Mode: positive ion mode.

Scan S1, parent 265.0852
{[57.070,2] [69.070,2] [71.050,2] [81.070,3] [83.085,2] [93.070,3] [95.086,2] [97.065,2] [98.060,2] [99.005,1] [109.101,2] [121.102,2] [123.080,2] [135.023,2] [149.012,3] [149.096,2] [164.984,3] [166.073,9] [167.022,2] [172.979,2] [173.039,7] [182.951,2] [191.049,19] [209.060,32](C14H9O2+ (loss of C3H4O)) [209.117,4] [218.101,2] [218.863,2] [219.044,2] [229.065,7](C17H9O+ (loss of 2 H2O)) [235.075,10](C16H11O2+ (loss of CH2O)) [237.055,3](C15H9O3+ (loss of C2H4)) [247.075,14](C17H11O2+ (loss of H2O)) [265.086,100](C17H13O3+ (precursor))}
-> The ion is best explained as C17H13O3+. Eluted at 0.8 min.

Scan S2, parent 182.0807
{[71.049,2] [87.044,13] [89.060,2] [91.054,2](C7H7+ (loss of C2H5NO3)) [96.044,14] [112.028,4] [119.049,13](C8H7O+ (loss of CH5NO2)) [123.044,28](C7H7O2+ (loss of C2H5NO)) [136.076,100](C8H10NO+ (loss of CH2O2)) [140.041,13] [147.044,19](C9H7O2+ (loss of H2O + NH3)) [149.046,7] [165.055,55](C9H9O3+ (loss of NH3)) [182.081,19](C9H12NO3+ (precursor))}
-> Tyrosine, C9H11NO3, [M+H]+, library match (level 2). SMILES NC(Cc1ccc(O)cc1)C(=O)O. (Carboxylic acids and derivatives). Eluted at 0.9 min.

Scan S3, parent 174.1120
{[57.034,4](C3H5O+) [71.049,5](C4H7O+) [71.086,1](C5H11+) [82.065,1](C5H8N+ (loss of C3H8O3)) [83.049,1](C5H7O+ (loss of C3H9NO2)) [84.045,2](C4H6NO+ (loss of C4H10O2)) [86.060,2](C4H8NO+ (loss of C4H8O2)) [96.081,9](C6H10N+ (loss of C2H6O3)) [99.044,8](C5H7O2+ (loss of C3H9NO)) [104.039,2] [110.060,6](C6H8NO+ (loss of C2H8O2)) [110.097,6](C7H12N+ (loss of CH2O2 + H2O)) [111.044,4](C6H7O2+ (loss of C2H9NO)) [114.055,4](C5H8NO2+ (loss of C3H8O)) [114.091,24](C6H12NO+ (loss of C2H4O2)) [118.967,3] [126.040,2] [128.071,11](C6H10NO2+ (loss of C2H6O)) [128.107,24](C7H14NO+ (loss of CH2O2)) [132.052,15] [133.035,23] [133.050,4] [138.040,3] [138.055,2] [138.091,6](C8H12NO+ (loss of 2 H2O)) [141.058,1] [146.081,1](C6H12NO3+ (loss of C2H4)) [146.973,3] [148.977,3] [151.045,6] [151.937,3] [156.051,20] [156.065,12] [156.102,10](C8H14NO2+ (loss of H2O)) [157.050,2] [174.113,100](C8H16NO3+ (precursor))}
-> Likely formula C8H15NO3 ([M+H]+, ion C8H16NO3+). Class: Carboxylic acids and derivatives. Confidence 0.90. Eluted at 0.9 min.

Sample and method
Organism or sample type: Ovis aries
Acquired on: Q Exactive
Extract: 50% methanol
Material: feces
Method: LC-MS/MS, Q Exactive, DDA
Study: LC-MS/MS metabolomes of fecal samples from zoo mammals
